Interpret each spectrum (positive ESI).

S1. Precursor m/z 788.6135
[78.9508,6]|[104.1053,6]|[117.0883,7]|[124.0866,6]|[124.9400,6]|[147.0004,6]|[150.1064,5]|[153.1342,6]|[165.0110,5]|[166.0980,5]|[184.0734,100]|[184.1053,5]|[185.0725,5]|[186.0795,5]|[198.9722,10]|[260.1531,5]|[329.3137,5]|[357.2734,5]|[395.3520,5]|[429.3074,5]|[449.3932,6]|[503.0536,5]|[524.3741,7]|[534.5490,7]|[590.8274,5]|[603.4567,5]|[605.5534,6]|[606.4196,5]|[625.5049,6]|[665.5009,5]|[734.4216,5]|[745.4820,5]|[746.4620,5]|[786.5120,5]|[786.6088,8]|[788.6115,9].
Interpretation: Fragments are those of a phosphatidylcholine. Mass fits PC 36:1, C44H86NO8P, as [M+H]+. tR 12.1 min.

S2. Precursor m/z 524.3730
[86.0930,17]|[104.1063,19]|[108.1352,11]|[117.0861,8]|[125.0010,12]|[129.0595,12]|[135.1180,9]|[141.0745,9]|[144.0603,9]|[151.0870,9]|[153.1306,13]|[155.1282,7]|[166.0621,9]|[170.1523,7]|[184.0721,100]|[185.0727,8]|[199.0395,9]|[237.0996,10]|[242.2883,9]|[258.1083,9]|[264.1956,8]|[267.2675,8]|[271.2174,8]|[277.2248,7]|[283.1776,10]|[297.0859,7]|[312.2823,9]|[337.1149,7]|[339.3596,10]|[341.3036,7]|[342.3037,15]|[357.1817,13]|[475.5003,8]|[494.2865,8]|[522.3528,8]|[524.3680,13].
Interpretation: Assigned ions: 339.3596 C23H47O+, 166.0621 C5H13NO3P+, 104.1063 C5H14NO+. Fragments are those of a lysophosphatidylcholine. Mass fits LPC 18:0, C26H54NO7P, as [M+H]+. tR 7.6 min.

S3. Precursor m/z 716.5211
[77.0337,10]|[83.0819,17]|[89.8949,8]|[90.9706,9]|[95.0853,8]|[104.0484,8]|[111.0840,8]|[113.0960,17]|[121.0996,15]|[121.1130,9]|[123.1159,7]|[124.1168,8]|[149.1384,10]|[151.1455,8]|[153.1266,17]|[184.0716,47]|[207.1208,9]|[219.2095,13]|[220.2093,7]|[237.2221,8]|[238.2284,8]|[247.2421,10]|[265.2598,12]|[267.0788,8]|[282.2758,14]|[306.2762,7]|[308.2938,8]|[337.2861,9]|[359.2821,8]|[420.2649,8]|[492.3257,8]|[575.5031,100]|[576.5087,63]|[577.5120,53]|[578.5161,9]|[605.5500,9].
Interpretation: Composition C39H75NO8P+; not identified further. tR 8.0 min.

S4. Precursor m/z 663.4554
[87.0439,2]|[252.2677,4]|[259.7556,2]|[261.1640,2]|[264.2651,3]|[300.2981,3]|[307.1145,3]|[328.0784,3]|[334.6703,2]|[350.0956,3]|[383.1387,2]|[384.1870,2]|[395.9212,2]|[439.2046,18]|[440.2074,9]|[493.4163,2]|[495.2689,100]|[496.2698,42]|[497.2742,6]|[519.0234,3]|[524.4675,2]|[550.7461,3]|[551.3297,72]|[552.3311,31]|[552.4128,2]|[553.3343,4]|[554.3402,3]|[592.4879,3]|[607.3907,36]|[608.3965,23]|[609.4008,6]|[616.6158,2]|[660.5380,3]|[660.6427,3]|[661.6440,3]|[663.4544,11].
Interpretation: Peaks explained: 607.3907 C38H56O4P+, 551.3297 C34H48O4P+. C42H63O4P, seen as [M+H]+. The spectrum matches Tris(2,4-di-tert-butylphenyl)phosphate, CC(C)(C)c1ccc(OP(=O)(Oc2ccc(C(C)(C)C)cc2C(C)(C)C)Oc2ccc(C(C)(C)C)cc2C(C)(C)C)c(C(C)(C)C)c1 (MSI level 2). tR 12.9 min.

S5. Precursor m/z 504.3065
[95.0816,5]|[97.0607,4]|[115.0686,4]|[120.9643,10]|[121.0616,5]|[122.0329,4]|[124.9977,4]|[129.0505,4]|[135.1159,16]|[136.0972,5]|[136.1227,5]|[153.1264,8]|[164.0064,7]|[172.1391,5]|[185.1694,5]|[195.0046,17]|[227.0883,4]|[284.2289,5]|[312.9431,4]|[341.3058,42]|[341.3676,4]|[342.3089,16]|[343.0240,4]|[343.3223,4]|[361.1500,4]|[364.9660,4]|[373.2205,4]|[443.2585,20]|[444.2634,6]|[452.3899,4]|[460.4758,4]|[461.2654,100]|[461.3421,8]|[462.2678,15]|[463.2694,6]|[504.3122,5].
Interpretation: Composition C23H48NNaO7P+; not identified further. Class: Glycerophospholipids. tR 7.3 min.

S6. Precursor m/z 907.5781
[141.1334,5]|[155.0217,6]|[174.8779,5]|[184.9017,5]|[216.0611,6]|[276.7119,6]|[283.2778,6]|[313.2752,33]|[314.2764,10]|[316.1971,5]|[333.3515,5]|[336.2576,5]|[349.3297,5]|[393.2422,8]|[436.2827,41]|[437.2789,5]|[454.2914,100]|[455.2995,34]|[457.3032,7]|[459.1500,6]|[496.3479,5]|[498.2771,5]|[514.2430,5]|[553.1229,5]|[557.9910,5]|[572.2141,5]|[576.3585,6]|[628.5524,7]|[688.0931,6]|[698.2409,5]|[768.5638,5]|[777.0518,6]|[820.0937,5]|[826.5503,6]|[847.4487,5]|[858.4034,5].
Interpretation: Best ion formula, uncertain: C42H89N2O14P2+. tR 6.7 min.

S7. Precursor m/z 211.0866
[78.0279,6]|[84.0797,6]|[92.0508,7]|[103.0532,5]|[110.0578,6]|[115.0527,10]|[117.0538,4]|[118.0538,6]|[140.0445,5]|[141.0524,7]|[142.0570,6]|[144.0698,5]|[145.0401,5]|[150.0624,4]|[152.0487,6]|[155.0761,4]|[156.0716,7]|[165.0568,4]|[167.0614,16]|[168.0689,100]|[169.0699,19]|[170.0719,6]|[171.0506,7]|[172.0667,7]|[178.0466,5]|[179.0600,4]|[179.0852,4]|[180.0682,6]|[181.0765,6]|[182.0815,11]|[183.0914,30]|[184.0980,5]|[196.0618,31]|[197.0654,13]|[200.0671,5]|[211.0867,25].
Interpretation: Fragment formulas: 183.0914 C12H11N2+, 181.0765 C12H9N2+, 152.0487 C11H6N+, 145.0401 C8H5N2O+, 115.0527 C9H7+, 103.0532 C8H7+. C13H11N2O+; most likely C13H10N2O as [M+H]+. No structure assigned. Class: Diazanaphthalenes. tR 2.4 min.
Structure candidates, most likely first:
- Pyocyanin, C[n+]1c2ccccc2nc2c([O-])cccc21 as [M+H]+, p=23%
- C[n+]1c2ccccc2nc2cc(O)ccc21 as [M]+, p=11%
- 1-Methoxyphenazine, COc1cccc2nc3ccccc3nc12 as [M+H]+, p=10%
- none of these, p=56%

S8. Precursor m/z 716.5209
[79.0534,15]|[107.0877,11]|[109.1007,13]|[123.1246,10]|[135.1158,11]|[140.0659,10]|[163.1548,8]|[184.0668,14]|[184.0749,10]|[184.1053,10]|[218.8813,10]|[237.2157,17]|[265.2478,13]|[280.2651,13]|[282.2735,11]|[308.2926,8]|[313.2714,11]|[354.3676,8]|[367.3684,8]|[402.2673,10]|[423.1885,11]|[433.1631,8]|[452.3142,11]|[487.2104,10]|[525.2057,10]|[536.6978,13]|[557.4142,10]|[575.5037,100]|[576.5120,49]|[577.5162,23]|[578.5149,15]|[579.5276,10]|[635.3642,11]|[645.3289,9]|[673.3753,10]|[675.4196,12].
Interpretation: Composition C39H75NO8P+; not identified further. tR 7.0 min.

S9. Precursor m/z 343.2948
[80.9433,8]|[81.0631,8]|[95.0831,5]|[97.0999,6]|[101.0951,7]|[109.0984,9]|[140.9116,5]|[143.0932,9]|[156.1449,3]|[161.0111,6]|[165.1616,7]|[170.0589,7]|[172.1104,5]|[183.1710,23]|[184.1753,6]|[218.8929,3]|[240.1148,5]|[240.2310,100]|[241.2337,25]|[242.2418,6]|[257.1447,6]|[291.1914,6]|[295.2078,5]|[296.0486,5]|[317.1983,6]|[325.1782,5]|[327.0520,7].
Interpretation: Composition C19H39N2O3+; not identified further. Class: Carboxylic acids and derivatives. tR 5.4 min.

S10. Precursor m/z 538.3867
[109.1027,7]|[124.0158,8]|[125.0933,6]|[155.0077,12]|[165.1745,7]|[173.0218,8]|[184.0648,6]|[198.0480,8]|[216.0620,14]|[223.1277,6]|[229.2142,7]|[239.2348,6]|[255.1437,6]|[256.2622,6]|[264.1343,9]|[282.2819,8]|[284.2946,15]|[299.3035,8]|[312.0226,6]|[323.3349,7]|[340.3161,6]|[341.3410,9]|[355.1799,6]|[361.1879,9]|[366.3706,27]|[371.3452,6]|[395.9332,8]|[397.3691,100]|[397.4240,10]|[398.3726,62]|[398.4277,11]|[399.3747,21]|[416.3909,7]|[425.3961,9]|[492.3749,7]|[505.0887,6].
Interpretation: Fragment formulas: 397.3691 C25H49O3+, 366.3706 C24H48NO+, 284.2946 C18H38NO+. LPE 22:0, C27H56NO7P, [M+H]+; lysophosphatidylethanolamine by its class-specific fragments. tR 8.9 min.

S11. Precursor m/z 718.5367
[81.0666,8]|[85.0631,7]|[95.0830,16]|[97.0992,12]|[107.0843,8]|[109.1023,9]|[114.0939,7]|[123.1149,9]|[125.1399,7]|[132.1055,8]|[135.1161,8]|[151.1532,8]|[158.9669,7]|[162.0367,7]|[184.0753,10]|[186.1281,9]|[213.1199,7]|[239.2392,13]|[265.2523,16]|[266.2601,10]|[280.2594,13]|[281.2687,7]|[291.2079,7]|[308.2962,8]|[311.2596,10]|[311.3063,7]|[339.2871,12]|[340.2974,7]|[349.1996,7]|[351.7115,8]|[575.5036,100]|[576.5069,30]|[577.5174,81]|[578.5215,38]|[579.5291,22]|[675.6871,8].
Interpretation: Composition C39H77NO8P+; not identified further. tR 12.1 min.

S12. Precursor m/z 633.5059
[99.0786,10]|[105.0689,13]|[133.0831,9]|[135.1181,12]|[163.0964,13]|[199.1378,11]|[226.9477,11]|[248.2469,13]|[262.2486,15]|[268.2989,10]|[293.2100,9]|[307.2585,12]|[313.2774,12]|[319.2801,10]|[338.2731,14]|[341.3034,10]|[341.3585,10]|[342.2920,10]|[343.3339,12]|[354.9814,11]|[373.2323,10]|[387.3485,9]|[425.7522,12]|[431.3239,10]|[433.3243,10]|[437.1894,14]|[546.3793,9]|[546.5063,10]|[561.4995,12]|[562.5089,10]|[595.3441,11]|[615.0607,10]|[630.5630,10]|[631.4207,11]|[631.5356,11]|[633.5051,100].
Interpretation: Unknown. tR 12.5 min.

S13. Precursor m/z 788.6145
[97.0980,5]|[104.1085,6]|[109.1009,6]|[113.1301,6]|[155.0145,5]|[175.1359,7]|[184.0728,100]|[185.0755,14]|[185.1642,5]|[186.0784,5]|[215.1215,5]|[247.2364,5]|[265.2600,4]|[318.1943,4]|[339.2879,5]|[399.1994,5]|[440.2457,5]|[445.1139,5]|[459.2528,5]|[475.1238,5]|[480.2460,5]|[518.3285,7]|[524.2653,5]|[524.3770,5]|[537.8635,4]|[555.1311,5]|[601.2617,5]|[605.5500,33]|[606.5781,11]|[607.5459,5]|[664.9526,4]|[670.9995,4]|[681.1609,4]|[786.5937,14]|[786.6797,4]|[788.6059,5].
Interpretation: Fragment formulas: 606.5781 C39H76NO3+, 605.5500 C39H73O4+, 109.1009 C8H13+. Lipid: PC 36:1 (C44H86NO8P, [M+H]+). tR 6.8 min.

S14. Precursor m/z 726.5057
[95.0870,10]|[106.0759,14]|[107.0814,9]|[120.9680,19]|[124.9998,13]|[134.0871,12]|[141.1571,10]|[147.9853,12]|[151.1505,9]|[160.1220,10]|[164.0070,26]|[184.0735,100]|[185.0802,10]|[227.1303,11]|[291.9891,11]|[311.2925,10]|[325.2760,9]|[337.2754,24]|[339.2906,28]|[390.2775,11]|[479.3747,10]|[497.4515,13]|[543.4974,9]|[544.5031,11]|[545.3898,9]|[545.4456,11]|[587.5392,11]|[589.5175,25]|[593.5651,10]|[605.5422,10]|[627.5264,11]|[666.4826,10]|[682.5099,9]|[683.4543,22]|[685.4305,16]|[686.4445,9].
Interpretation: phosphatidylcholine; PC 32:4; C40H72NO8P; [M+H]+. Only the total of carbons and double bonds is known. tR 9.5 min.

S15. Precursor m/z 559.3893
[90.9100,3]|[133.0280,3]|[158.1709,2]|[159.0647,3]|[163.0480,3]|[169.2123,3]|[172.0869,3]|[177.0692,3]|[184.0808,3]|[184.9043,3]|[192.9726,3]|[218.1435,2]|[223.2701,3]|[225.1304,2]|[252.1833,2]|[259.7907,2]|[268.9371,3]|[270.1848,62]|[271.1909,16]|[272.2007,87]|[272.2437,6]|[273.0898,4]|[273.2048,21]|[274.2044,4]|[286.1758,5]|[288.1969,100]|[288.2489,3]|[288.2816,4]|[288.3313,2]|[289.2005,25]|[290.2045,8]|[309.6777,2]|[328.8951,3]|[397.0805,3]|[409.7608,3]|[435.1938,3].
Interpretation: No confident match or formula. tR 6.3 min.

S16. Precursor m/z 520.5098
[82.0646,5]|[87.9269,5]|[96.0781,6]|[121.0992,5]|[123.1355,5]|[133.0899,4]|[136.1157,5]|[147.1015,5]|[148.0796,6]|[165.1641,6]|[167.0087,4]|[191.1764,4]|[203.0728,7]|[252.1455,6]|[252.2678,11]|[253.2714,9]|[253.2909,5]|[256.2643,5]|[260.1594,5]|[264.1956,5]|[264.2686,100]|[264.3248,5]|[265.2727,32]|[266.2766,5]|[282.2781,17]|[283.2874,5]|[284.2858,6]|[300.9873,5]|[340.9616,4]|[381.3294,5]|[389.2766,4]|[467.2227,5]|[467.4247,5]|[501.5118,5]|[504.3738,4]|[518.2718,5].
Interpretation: Cer 18:1;O2/16:0, C34H67NO3, [M+H-H2O]+; ceramide by its class-specific fragments. tR 12.5 min.

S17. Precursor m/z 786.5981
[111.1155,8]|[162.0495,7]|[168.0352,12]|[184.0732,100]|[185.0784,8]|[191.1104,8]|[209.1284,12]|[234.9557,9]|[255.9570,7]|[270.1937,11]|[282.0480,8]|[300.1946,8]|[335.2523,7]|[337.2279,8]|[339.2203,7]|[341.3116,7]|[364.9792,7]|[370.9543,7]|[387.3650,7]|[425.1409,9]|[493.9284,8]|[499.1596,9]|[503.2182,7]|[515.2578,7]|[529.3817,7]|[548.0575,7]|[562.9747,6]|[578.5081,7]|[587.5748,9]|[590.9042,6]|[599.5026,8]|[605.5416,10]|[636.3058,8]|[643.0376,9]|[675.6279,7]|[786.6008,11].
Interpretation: phosphatidylcholine; PC 36:2; C44H84NO8P; [M+H]+. tR 6.3 min.

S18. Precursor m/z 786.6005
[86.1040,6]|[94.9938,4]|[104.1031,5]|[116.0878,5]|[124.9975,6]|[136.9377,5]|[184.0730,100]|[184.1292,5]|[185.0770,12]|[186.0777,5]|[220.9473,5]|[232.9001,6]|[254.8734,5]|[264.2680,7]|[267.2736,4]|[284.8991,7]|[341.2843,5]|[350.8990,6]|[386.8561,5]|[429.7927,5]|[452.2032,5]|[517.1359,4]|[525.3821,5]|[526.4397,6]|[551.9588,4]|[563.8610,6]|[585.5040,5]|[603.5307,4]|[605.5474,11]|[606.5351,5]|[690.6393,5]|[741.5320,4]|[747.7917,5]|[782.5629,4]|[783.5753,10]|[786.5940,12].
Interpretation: Level 3: PC 36:2 | C44H84NO8P | [M+H]+. tR 13.4 min.

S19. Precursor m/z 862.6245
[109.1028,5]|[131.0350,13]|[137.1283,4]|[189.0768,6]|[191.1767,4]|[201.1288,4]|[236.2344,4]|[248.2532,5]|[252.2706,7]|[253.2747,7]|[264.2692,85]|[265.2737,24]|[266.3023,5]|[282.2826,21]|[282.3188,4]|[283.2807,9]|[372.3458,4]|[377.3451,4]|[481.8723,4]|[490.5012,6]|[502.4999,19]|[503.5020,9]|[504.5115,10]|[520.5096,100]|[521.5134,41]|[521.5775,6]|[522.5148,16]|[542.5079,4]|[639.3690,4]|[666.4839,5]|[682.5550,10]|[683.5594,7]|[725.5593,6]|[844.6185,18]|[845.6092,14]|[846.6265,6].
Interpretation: C46H87NO13, [M+H]+: Hex2Cer 18:1;O2/16:0 or an isomer (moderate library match). Double-bond positions are not determined. tR 10.4 min.

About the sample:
Source given for the study: Homo sapiens
MS platform: maXis
Preparation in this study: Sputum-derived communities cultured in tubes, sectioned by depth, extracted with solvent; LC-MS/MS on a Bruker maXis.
Sample: material: sputum culture section
Project: 3D WinCF Tubes
Tags: cystic fibrosis
